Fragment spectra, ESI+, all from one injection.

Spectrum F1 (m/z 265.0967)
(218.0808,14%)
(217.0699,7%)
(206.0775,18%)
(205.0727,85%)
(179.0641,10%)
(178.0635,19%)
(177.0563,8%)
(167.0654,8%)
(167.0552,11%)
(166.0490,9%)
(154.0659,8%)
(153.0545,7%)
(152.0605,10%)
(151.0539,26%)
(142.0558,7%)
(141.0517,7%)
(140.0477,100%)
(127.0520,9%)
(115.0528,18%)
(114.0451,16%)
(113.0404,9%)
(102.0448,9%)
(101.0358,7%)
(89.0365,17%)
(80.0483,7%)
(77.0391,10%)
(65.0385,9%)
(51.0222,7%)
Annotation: Likely formula C16H12N2O2 ([M+H]+, ion C16H13N2O2+). Observed at 1.2 min.
Possible structures for C16H12N2O2 [M+H]+ (probability): 0.21 Perlolyrine, OCc1ccc(-c2nccc3c2[nH]c2ccccc23)o1 | 0.07 2-(1H-indolizino[8,7-b]indol-2-yl)acetic acid, O=C(O)CC1=Cn2ccc3c4ccccc4nc-3c2C1 | 0.03 [2-(9H-pyrido[3,4-b]indol-1-yl)furan-3-yl]methanol, OCc1ccoc1-c1nccc2c1[nH]c1ccccc12 | 0.69 none of these
Peak formulas, by exact mass: 178.0635 C13H8N+ loss of C3H5NO2 | 154.0659 C11H8N+ | 151.0539 C12H7+ | 140.0477 C10H6N+ | 115.0528 C9H7+ | 101.0358 C3H5N2O2+ | 80.0483 C5H6N+ | 77.0391 C6H5+ | 65.0385 C5H5+ | 51.0222 C4H3+

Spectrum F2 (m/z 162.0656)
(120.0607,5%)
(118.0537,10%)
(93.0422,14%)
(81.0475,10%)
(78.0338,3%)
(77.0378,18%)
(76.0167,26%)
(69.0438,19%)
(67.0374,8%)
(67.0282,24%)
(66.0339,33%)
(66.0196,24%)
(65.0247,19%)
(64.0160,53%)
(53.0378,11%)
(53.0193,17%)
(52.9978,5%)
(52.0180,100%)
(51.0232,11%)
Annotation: Likely formula C8H7N3O ([M+H]+, ion C8H8N3O+). Observed at 0.8 min.
Peak formulas, by exact mass: 77.0378 C6H5+ loss of C2H3N3O | 69.0438 C3H5N2+ loss of C5H3NO | 67.0282 C3H3N2+ loss of C5H5NO | 66.0339 C4H4N+ loss of C4H4N2O | 53.0378 C4H5+ | 52.0180 C3H2N+ | 51.0232 C4H3+

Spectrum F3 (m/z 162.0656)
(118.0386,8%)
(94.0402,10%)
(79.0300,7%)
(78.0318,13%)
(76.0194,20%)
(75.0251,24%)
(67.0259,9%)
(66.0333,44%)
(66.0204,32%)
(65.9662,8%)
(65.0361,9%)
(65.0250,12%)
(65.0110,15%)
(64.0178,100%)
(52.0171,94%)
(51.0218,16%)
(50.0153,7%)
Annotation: Likely formula C8H7N3O ([M+H]+, ion C8H8N3O+). Observed at 0.8 min.
Peak formulas, by exact mass: 118.0386 C6H4N3+ loss of C2H4O | 94.0402 C4H4N3+ loss of C4H4O | 79.0300 C4H3N2+ loss of C4H5NO | 66.0333 C4H4N+ loss of C4H4N2O | 64.0178 C4H2N+ loss of C4H6N2O | 52.0171 C3H2N+ | 51.0218 C4H3+

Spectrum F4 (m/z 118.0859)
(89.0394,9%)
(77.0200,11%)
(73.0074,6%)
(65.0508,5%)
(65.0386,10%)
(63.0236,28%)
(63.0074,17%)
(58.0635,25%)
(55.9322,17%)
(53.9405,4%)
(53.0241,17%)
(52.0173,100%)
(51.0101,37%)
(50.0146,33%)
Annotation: Composition C5H12NO2+; not identified further. Observed at 0.8 min.
Peak formulas, by exact mass: 65.0386 C5H5+ loss of 2 H2O + NH3 | 58.0635 C3H8N+ loss of C2H4O2 | 52.0173 C3H2N+ loss of C2H10O2

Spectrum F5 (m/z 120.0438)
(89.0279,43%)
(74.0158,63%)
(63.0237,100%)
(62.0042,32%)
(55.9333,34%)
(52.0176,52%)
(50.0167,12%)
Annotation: Likely formula C7H5NO ([M+H]+, ion C7H6NO+). Observed at 0.7 min.
Peak formulas, by exact mass: 63.0237 C5H3+ loss of C2H3NO | 52.0176 C3H2N+ loss of C4H4O

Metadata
Sample origin: Antarctic bacteria
Instrument: Agilent QTOF
Medium: M2
Data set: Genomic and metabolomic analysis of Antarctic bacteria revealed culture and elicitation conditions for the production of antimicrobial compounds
